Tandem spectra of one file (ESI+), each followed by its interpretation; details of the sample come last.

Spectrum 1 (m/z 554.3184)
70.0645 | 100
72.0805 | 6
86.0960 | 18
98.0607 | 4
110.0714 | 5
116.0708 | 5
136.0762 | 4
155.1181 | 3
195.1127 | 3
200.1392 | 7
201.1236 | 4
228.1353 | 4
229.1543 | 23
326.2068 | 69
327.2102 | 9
Ion C26H44N5O8+, likely [M+H]+ of C26H43N5O8; structure open. Class: Polypeptides. tR 540 s.
Assigned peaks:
  m/z 326.2068 C16H28N3O4+
  m/z 229.1543 C11H21N2O3+
  m/z 201.1236 C9H17N2O3+
  m/z 200.1392 C9H18N3O2+
  m/z 116.0708 C5H10NO2+
  m/z 110.0714 C5H8N3+
  m/z 98.0607 C5H8NO+
  m/z 86.0960 C5H12N+
  m/z 72.0805 C4H10N+
  m/z 70.0645 C4H8N+
Ranked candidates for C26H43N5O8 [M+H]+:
  CCC(C)C(NC(=O)C1CCCN1C(=O)C1CCCN1C(=O)C(NC(=O)C(N)CC(=O)O)C(C)CC)C(=O)O (in silico) 11%
  none of these 89%

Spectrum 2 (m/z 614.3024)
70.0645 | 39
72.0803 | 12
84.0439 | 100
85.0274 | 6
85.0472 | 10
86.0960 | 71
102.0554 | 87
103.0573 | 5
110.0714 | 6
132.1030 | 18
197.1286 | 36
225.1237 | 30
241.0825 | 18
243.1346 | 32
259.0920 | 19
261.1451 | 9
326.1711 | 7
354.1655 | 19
Ion C27H44N5O11+, likely [M+H]+ of C27H43N5O11; structure open. tR 560 s.
Assigned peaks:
  m/z 354.1655 C16H24N3O6+
  m/z 326.1711 C15H24N3O5+
  m/z 261.1451 C11H21N2O5+
  m/z 259.0920 C10H15N2O6+
  m/z 243.1346 C11H19N2O4+
  m/z 241.0825 C10H13N2O5+
  m/z 225.1237 C11H17N2O3+
  m/z 197.1286 C10H17N2O2+
  m/z 132.1030 C6H14NO2+
  m/z 110.0714 C5H8N3+
  m/z 102.0554 C4H8NO2+
  m/z 86.0960 C5H12N+
  m/z 84.0439 C4H6NO+
  m/z 72.0803 C4H10N+
  m/z 70.0645 C4H8N+
Ranked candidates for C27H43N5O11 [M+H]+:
  CC(C)CC(NC(=O)C(CCC(=O)O)NC(=O)C(CCC(=O)O)NC(=O)C(CC(C)C)NC(=O)C1CCC(=O)N1)C(=O)O (in silico) 11%
  CCC(C)C(NC(=O)C(CCC(=O)O)NC(=O)C(CCC(=O)O)NC(=O)C(NC(=O)C1CCC(=O)N1)C(C)CC)C(=O)O (in silico) 5%
  none of these 84%

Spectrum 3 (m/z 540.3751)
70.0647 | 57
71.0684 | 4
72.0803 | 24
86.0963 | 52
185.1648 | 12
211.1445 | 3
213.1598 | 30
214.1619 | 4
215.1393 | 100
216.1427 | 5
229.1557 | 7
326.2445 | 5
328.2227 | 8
Ion C27H50N5O6+, likely [M+H]+ of C27H49N5O6; structure open. Class: Polypeptides. tR 576 s.
Assigned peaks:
  m/z 328.2227 C16H30N3O4+
  m/z 326.2445 C17H32N3O3+
  m/z 229.1557 C11H21N2O3+
  m/z 215.1393 C10H19N2O3+
  m/z 213.1598 C11H21N2O2+
  m/z 185.1648 C10H21N2O+
  m/z 86.0963 C5H12N+
  m/z 72.0803 C4H10N+
  m/z 70.0647 C4H8N+

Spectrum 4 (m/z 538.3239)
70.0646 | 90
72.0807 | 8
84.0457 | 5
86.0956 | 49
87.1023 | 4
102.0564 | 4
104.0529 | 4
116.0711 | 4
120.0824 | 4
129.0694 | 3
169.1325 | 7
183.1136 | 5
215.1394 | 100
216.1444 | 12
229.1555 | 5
Ion formula C26H44N5O7+; adduct and structure open. tR 586 s.
Assigned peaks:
  m/z 229.1555 C11H21N2O3+
  m/z 215.1394 C10H19N2O3+
  m/z 183.1136 C9H15N2O2+
  m/z 86.0956 C5H12N+
  m/z 72.0807 C4H10N+
  m/z 70.0646 C4H8N+

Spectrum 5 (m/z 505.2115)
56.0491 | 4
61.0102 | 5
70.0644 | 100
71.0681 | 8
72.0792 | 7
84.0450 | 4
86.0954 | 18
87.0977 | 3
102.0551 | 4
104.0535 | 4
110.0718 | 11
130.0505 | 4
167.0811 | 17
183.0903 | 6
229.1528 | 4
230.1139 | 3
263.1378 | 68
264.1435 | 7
Ion formula C24H33N4O6S+; adduct and structure open. Class: Carboxylic acids and derivatives. tR 589 s.
Assigned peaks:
  m/z 167.0811 C8H11N2O2+
  m/z 110.0718 C5H8N3+
  m/z 104.0535 C4H10NS+
  m/z 102.0551 C4H8NO2+
  m/z 84.0450 C4H6NO+
  m/z 70.0644 C4H8N+
  m/z 61.0102 C2H5S+
  m/z 56.0491 C3H6N+

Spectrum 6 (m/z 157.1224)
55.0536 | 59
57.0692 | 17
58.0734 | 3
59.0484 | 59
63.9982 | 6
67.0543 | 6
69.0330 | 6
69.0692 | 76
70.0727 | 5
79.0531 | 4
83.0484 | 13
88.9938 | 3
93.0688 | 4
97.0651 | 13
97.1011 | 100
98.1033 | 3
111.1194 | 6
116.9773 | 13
Ion C9H17O2+, likely [M+H]+ of C9H16O2; structure open. Class: Lactones. tR 657 s.
Assigned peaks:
  m/z 97.1011 C7H13+ loss of C2H4O2
  m/z 97.0651 C6H9O+ loss of C3H8O
  m/z 83.0484 C5H7O+ loss of C4H10O
  m/z 69.0692 C5H9+ loss of C4H8O2
  m/z 69.0330 C4H5O+ loss of C5H12O
  m/z 67.0543 C5H7+ loss of C4H10O2
  m/z 59.0484 C3H7O+ loss of C6H10O
  m/z 57.0692 C4H9+
  m/z 55.0536 C4H7+

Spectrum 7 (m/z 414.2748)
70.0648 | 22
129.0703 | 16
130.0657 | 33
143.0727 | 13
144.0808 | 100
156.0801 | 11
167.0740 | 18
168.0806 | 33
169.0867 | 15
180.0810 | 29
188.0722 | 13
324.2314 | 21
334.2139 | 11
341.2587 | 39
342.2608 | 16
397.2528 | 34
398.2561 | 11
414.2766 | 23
Ion C24H36N3O3+, likely [M+H]+ of C24H35N3O3; structure open. tR 676 s.
Assigned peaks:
  m/z 414.2766 C24H36N3O3+ precursor
  m/z 341.2587 C22H33N2O+ loss of C2H3NO2
  m/z 334.2139 C18H28N3O3+ loss of C6H8
  m/z 324.2314 C22H30NO+ loss of C2H6N2O2
  m/z 180.0810 C13H10N+
  m/z 168.0806 C12H10N+
  m/z 167.0740 C12H9N+•
  m/z 156.0801 C11H10N+
  m/z 144.0808 C10H10N+
  m/z 143.0727 C10H9N+•
  m/z 130.0657 C9H8N+
  m/z 129.0703 C10H9+
  m/z 70.0648 C4H8N+
Ranked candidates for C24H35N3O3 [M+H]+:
  NC(=O)CCCCCCCCCCCC1NC(C(=O)O)Cc2c1[nH]c1ccccc21 (in silico) 17%
  none of these 83%

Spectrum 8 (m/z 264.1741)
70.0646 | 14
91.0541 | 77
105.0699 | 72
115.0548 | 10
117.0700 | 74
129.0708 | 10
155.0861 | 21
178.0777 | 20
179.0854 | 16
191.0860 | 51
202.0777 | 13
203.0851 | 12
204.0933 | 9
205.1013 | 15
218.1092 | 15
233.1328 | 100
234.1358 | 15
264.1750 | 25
[M+H]+ of Nortriptyline (C19H21N); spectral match. CNCCC=C1c2ccccc2CCc2ccccc21. Compound class: Benzenoids / Dibenzocycloheptenes. tR 678 s.
Assigned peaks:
  m/z 264.1750 C19H22N+ precursor
  m/z 233.1328 C18H17+ loss of CH5N
  m/z 218.1092 C17H14+•
  m/z 205.1013 C16H13+ (piece *C=C1c2ccccc2CCc2ccccc21)
  m/z 191.0860 C15H11+ loss of C4H11N
  m/z 179.0854 C14H11+ loss of C5H11N
  m/z 178.0777 C14H10+•
  m/z 155.0861 C12H11+
  m/z 129.0708 C10H9+
  m/z 117.0700 C9H9+
  m/z 115.0548 C9H7+
  m/z 105.0699 C8H9+
  m/z 91.0541 C7H7+ benzyl/tropylium
  m/z 70.0646 C4H8N+

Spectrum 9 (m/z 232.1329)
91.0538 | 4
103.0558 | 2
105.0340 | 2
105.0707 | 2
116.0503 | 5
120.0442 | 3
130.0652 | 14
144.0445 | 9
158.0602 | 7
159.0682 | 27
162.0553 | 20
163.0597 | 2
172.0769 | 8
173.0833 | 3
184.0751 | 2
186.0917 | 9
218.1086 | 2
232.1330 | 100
Ion C14H18NO2+, likely [M+H]+ of C14H17NO2; structure open. Class: Quinolines and derivatives. tR 682 s.
Assigned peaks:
  m/z 232.1330 C14H18NO2+ precursor
  m/z 186.0917 C12H12NO+ loss of C2H6O
  m/z 184.0751 C12H10NO+ loss of C2H8O
  m/z 172.0769 C11H10NO+ loss of C3H8O
  m/z 162.0553 C9H8NO2+ loss of C5H10
  m/z 159.0682 C10H9NO+•
  m/z 158.0602 C10H8NO+ loss of C4H10O
  m/z 144.0445 C9H6NO+ loss of C5H12O
  m/z 130.0652 C9H8N+
  m/z 120.0442 C7H6NO+
  m/z 116.0503 C8H6N+
  m/z 105.0707 C8H9+
  m/z 105.0340 C7H5O+
  m/z 91.0538 C7H7+
Ranked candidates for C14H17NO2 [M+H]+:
  1-hydroxy-2-pentylquinolin-4-one, CCCCCc1cc(=O)c2ccccc2n1O 33%
  none of these 67%

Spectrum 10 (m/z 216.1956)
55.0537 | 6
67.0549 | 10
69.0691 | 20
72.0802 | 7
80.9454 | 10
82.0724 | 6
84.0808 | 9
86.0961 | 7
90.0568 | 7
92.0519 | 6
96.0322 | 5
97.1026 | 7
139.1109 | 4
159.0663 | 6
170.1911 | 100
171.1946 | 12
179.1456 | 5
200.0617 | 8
Ion C12H26NO2+, likely [M+H]+ of C12H25NO2; structure open. Class: Carboxylic acids and derivatives. tR 695 s.
Assigned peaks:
  m/z 170.1911 C11H24N+ loss of CH2O2
  m/z 86.0961 C5H12N+
  m/z 84.0808 C5H10N+
  m/z 72.0802 C4H10N+
  m/z 69.0691 C5H9+
  m/z 67.0549 C5H7+
  m/z 55.0537 C4H7+
Ranked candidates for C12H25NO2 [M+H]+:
  2-aminododecanoic acid, CCCCCCCCCCC(N)C(=O)O 35%
  none of these 65%

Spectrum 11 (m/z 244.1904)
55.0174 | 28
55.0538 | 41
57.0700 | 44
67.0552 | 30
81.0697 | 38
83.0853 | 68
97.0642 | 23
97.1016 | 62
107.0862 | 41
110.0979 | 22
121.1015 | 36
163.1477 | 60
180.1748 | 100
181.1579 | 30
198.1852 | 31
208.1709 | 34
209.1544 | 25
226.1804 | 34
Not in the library, but it fragments like Brassylic acid (O=C(O)CCCCCCCCCCCC(=O)O) offset by -0.9840 = +HN -O. That gives C13H25NO3 ([M+H]+). The formula is firmer than the structure. tR 702 s.
Assigned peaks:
  m/z 226.1804 C13H24NO2+ loss of H2O
  m/z 209.1544 C13H21O2+ loss of H2O + NH3
  m/z 208.1709 C13H22NO+ loss of 2 H2O
  m/z 198.1852 C12H24NO+ loss of CH2O2
  m/z 180.1748 C12H22N+ loss of CH2O2 + H2O
  m/z 163.1477 C12H19+ loss of CH7NO3
  m/z 121.1015 C9H13+
  m/z 107.0862 C8H11+
  m/z 97.1016 C7H13+
  m/z 97.0642 C6H9O+
  m/z 83.0853 C6H11+
  m/z 81.0697 C6H9+
  m/z 67.0552 C5H7+
  m/z 57.0700 C4H9+
  m/z 55.0538 C4H7+
  m/z 55.0174 C3H3O+

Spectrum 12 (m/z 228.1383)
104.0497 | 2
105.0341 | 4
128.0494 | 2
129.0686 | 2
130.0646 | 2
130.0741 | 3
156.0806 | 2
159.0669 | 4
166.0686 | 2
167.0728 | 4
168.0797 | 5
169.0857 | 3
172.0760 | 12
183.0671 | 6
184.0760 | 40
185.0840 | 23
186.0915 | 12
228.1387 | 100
The ion is best explained as C15H18NO+. tR 711 s.
Assigned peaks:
  m/z 228.1387 C15H18NO+ precursor
  m/z 186.0915 C12H12NO+ loss of C3H6
  m/z 185.0840 C12H11NO+•
  m/z 184.0760 C12H10NO+ loss of C3H8
  m/z 172.0760 C11H10NO+ loss of C4H8
  m/z 156.0806 C11H10N+ loss of C4H8O
  m/z 130.0646 C9H8N+ loss of C6H10O
  m/z 128.0494 C9H6N+
  m/z 105.0341 C7H5O+
  m/z 104.0497 C7H6N+

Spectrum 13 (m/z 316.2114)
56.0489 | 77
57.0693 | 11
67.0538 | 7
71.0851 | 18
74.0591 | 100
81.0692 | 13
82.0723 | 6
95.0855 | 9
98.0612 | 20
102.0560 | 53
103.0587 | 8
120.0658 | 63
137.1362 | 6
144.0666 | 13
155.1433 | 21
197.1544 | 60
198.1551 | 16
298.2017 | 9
[M+H]+ of C16H29NO5; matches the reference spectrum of C(CCCCCC)CCC(=O)CC(=O)NC(CCO)C(=O)O. tR 785 s.
Assigned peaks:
  m/z 298.2017 C16H28NO4+ loss of H2O
  m/z 197.1544 C12H21O2+ (piece *C(=O)CC(=O)CCCCCCCCC)
  m/z 155.1433 C10H19O+ (piece *C(=O)CCCCCCCCC)
  m/z 144.0666 C6H10NO3+
  m/z 120.0658 C4H10NO3+ (piece *NC(CCO)C(=O)O)
  m/z 102.0560 C4H8NO2+
  m/z 95.0855 C7H11+
  m/z 81.0692 C6H9+
  m/z 71.0851 C5H11+ (piece *CCCCC)
  m/z 67.0538 C5H7+
  m/z 57.0693 C4H9+ (piece *CCCC)
  m/z 56.0489 C3H6N+

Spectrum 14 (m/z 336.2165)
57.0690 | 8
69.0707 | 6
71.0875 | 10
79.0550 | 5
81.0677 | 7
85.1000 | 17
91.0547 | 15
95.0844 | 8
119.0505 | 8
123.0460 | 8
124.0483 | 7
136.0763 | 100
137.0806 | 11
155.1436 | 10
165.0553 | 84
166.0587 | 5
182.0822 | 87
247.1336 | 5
Formula C19H29NO4, ion [M+H]+. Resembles C10:0 N-Acyl Tyrosine (CCCCCCCCCC(=O)NC(Cc1ccc(O)cc1)C(=O)O) but not peak for peak; possibly an isomer. Class: Carboxylic acids and derivatives. tR 823 s.
Assigned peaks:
  m/z 182.0822 C9H12NO3+
  m/z 165.0553 C9H9O3+
  m/z 155.1436 C10H19O+
  m/z 136.0763 C8H10NO+
  m/z 91.0547 C7H7+

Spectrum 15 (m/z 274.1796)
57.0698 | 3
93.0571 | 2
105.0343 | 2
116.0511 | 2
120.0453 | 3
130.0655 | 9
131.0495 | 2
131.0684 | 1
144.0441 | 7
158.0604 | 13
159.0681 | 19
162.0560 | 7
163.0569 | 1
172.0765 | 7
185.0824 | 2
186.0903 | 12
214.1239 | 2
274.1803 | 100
Ion C17H24NO2+, likely [M+H]+ of C17H23NO2; structure open. tR 847 s.
Assigned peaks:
  m/z 274.1803 C17H24NO2+ precursor
  m/z 214.1239 C14H16NO+ loss of C3H8O
  m/z 172.0765 C11H10NO+
  m/z 162.0560 C9H8NO2+
  m/z 159.0681 C10H9NO+•
  m/z 158.0604 C10H8NO+
  m/z 144.0441 C9H6NO+
  m/z 131.0495 C9H7O+
  m/z 130.0655 C9H8N+
  m/z 120.0453 C7H6NO+
  m/z 105.0343 C7H5O+
  m/z 57.0698 C4H9+
Ranked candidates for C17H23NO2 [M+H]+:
  2-n-octyl-4-hydroxyquinoline N-oxide, CCCCCCCCc1cc(O)c2ccccc2[n+]1[O-] 23%
  2-heptyl-1-methoxy-4(1H)-quinolinone, CCCCCCCc1cc(=O)c2ccccc2n1OC 3%
  none of these 74%

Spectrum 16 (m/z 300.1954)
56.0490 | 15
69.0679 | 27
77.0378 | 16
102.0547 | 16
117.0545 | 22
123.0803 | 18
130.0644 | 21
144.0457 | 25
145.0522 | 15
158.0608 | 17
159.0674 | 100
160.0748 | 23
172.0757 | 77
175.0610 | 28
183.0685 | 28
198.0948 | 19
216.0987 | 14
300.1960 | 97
Ion formula C19H26NO2+; adduct and structure open. tR 888 s.
Assigned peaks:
  m/z 300.1960 C19H26NO2+ precursor
  m/z 183.0685 C12H9NO+•
  m/z 172.0757 C11H10NO+
  m/z 159.0674 C10H9NO+•
  m/z 158.0608 C10H8NO+
  m/z 145.0522 C9H7NO+•
  m/z 130.0644 C9H8N+
  m/z 123.0803 C8H11O+
  m/z 102.0547 C4H8NO2+
  m/z 77.0378 C6H5+
  m/z 56.0490 C3H6N+
Ranked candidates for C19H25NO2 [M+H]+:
  1-hydroxy-3-methyl-2-[(E)-non-2-enyl]quinolin-4-one, CCCCCCC=CCc1c(C)c(=O)c2ccccc2n1O 6%
  CC(=O)CCCCCCCCc1cc(=O)c2ccccc2[nH]1 (in silico) 5%
  none of these 89%

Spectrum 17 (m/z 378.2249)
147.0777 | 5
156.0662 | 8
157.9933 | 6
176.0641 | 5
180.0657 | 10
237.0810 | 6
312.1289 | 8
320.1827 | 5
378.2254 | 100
Ion formula C19H33NNaO5+; adduct and structure open. This ion alone may not settle the call. tR 892 s.
Assigned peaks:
  m/z 378.2254 C19H33NNaO5+ precursor
  m/z 320.1827 C16H27NNaO4+ loss of C3H6O
  m/z 180.0657 C9H10NO3+
  m/z 156.0662 C7H10NO3+
  m/z 147.0777 C8H12NaO+

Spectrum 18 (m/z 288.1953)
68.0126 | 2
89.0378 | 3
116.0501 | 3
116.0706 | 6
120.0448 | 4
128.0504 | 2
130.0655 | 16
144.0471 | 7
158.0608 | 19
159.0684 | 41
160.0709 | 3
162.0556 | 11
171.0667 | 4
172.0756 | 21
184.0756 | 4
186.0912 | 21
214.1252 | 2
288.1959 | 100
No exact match. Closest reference: 2-Nonylquinolin-4(1h)-One, CCCCCCCCCc1cc(=O)c2ccccc2[nH]1 ([M+H]+ 272.2009), shifted by +15.9949 (+O). That gives C18H25NO2 ([M+H]+). The link is tentative. tR 895 s.
Assigned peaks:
  m/z 288.1959 C18H26NO2+ precursor
  m/z 186.0912 C12H12NO+
  m/z 172.0756 C11H10NO+
  m/z 162.0556 C9H8NO2+
  m/z 159.0684 C10H9NO+•
  m/z 158.0608 C10H8NO+
  m/z 130.0655 C9H8N+
  m/z 120.0448 C7H6NO+
  m/z 116.0501 C8H6N+
  m/z 89.0378 C7H5+
  m/z 68.0126 C3H2NO+

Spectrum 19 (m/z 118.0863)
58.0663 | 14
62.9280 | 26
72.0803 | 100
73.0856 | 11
Ion formula C5H12NO2+; adduct and structure open. Class: Carboxylic acids and derivatives. tR 902 s.
Assigned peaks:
  m/z 72.0803 C4H10N+ loss of CH2O2

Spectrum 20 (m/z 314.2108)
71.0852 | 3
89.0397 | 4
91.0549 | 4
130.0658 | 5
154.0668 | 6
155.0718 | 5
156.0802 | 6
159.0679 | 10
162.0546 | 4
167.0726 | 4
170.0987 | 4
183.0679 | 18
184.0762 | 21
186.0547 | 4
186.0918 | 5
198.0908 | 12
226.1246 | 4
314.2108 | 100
Level 4: C20H27NO2 | [M+H]+. tR 968 s.
Assigned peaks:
  m/z 314.2108 C20H28NO2+ precursor
  m/z 198.0908 C13H12NO+
  m/z 186.0918 C12H12NO+
  m/z 186.0547 C11H8NO2+
  m/z 184.0762 C12H10NO+
  m/z 183.0679 C12H9NO+•
  m/z 167.0726 C12H9N+•
  m/z 162.0546 C9H8NO2+
  m/z 159.0679 C10H9NO+•
  m/z 156.0802 C11H10N+
  m/z 130.0658 C9H8N+
  m/z 91.0549 C7H7+
  m/z 89.0397 C7H5+
  m/z 71.0852 C5H11+

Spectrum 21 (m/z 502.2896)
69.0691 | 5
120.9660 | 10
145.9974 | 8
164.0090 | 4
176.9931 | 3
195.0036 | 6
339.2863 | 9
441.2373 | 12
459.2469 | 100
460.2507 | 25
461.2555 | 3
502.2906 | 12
Ion formula C23H46NNaO7P+; adduct and structure open. tR 1024 s.
Assigned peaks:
  m/z 502.2906 C23H46NNaO7P+ precursor
  m/z 459.2469 C21H41NaO7P+ loss of C2H5N
  m/z 441.2373 C21H39NaO6P+ loss of C2H7NO
  m/z 339.2863 C19H40NaO3+
  m/z 195.0036 C3H9NaO6P+
  m/z 164.0090 C2H8NNaO4P+
  m/z 145.9974 C2H6NNaO3P+
  m/z 69.0691 C5H9+

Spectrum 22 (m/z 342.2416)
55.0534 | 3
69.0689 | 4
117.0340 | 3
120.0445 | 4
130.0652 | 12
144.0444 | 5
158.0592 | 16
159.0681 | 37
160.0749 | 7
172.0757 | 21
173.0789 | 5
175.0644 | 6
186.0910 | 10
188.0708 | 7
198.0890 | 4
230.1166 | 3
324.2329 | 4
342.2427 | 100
Ion C22H32NO2+, likely [M+H]+ of C22H31NO2; structure open. Class: Quinolines and derivatives. tR 1026 s.
Assigned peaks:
  m/z 342.2427 C22H32NO2+ precursor
  m/z 324.2329 C22H30NO+ loss of H2O
  m/z 188.0708 C11H10NO2+
  m/z 186.0910 C12H12NO+
  m/z 172.0757 C11H10NO+
  m/z 159.0681 C10H9NO+•
  m/z 144.0444 C9H6NO+
  m/z 130.0652 C9H8N+
  m/z 120.0445 C7H6NO+
  m/z 117.0340 C8H5O+
  m/z 55.0534 C4H7+

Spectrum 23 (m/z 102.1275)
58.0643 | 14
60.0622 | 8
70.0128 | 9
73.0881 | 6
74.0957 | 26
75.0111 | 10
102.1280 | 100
Ion C6H16N+, likely [M+H]+ of C6H15N; structure open. Class: Organonitrogen compounds. tR 1093 s.
Assigned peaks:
  m/z 102.1280 C6H16N+ precursor
  m/z 74.0957 C4H12N+ loss of C2H4
  m/z 58.0643 C3H8N+ loss of C3H8
Ranked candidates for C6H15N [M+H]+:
  Triethylamine, CCN(CC)CC 49%
  hexylamine, CCCCCCN 13%
  N,N-dimethylbutylamine, CCCCN(C)C 4%
  none of these 34%

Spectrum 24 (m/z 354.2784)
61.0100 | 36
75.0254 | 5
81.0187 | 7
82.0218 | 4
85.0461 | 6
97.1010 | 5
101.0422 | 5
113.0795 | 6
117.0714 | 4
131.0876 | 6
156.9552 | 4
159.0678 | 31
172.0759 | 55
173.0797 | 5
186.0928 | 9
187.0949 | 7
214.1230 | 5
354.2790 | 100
Ion C24H36NO+, likely [M+H]+ of C24H35NO; structure open. Class: Quinolines and derivatives. tR 1127 s.
Assigned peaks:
  m/z 354.2790 C24H36NO+ precursor
  m/z 214.1230 C14H16NO+
  m/z 172.0759 C11H10NO+
  m/z 159.0678 C10H9NO+•
  m/z 97.1010 C7H13+
Ranked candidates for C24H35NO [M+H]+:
  CCCCCCCCC=CCCCCCc1cc(=O)c2ccccc2[nH]1 (in silico) 14%
  none of these 86%

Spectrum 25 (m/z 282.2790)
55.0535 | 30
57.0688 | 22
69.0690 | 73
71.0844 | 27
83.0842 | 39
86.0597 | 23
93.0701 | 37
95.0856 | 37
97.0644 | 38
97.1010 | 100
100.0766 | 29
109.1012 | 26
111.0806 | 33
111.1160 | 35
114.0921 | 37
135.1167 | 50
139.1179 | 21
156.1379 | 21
Ion formula C18H36NO+; adduct and structure open. tR 1163 s.
Assigned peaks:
  m/z 156.1379 C9H18NO+
  m/z 135.1167 C10H15+
  m/z 114.0921 C6H12NO+
  m/z 111.1160 C8H15+
  m/z 111.0806 C7H11O+
  m/z 109.1012 C8H13+
  m/z 100.0766 C5H10NO+
  m/z 97.1010 C7H13+
  m/z 97.0644 C6H9O+
  m/z 95.0856 C7H11+
  m/z 93.0701 C7H9+
  m/z 86.0597 C4H8NO+
  m/z 69.0690 C5H9+
  m/z 55.0535 C4H7+

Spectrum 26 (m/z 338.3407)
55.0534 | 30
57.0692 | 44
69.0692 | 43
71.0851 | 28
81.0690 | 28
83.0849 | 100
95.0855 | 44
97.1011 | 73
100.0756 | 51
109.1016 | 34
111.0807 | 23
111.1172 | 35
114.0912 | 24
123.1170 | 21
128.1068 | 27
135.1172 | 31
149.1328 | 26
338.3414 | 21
Ion formula C22H44NO+; adduct and structure open. Class: Fatty Acyls. tR 1330 s.
Assigned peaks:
  m/z 338.3414 C22H44NO+ precursor
  m/z 149.1328 C11H17+
  m/z 135.1172 C10H15+
  m/z 128.1068 C7H14NO+
  m/z 123.1170 C9H15+
  m/z 114.0912 C6H12NO+
  m/z 111.1172 C8H15+
  m/z 111.0807 C7H11O+
  m/z 109.1016 C8H13+
  m/z 100.0756 C5H10NO+
  m/z 97.1011 C7H13+
  m/z 95.0855 C7H11+
  m/z 83.0849 C6H11+
  m/z 81.0690 C6H9+
  m/z 71.0851 C5H11+
  m/z 69.0692 C5H9+
  m/z 57.0692 C4H9+
  m/z 55.0534 C4H7+

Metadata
Organism: Pseudomonas aeruginosa
Instrument: timsTOF Pro
Preparation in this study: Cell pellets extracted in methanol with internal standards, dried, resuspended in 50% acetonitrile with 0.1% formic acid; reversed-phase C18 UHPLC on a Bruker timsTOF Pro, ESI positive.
Sample metadata: method: reversed-phase C18 LC-MS, ESI positive, timsTOF Pro; strain: isolate F2224; material: bacterial cell pellet; time: grown to OD600 about 2; extract: methanol; medium: LB medium
Dataset: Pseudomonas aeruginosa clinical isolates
Tags: Pseudomonas aeruginosa
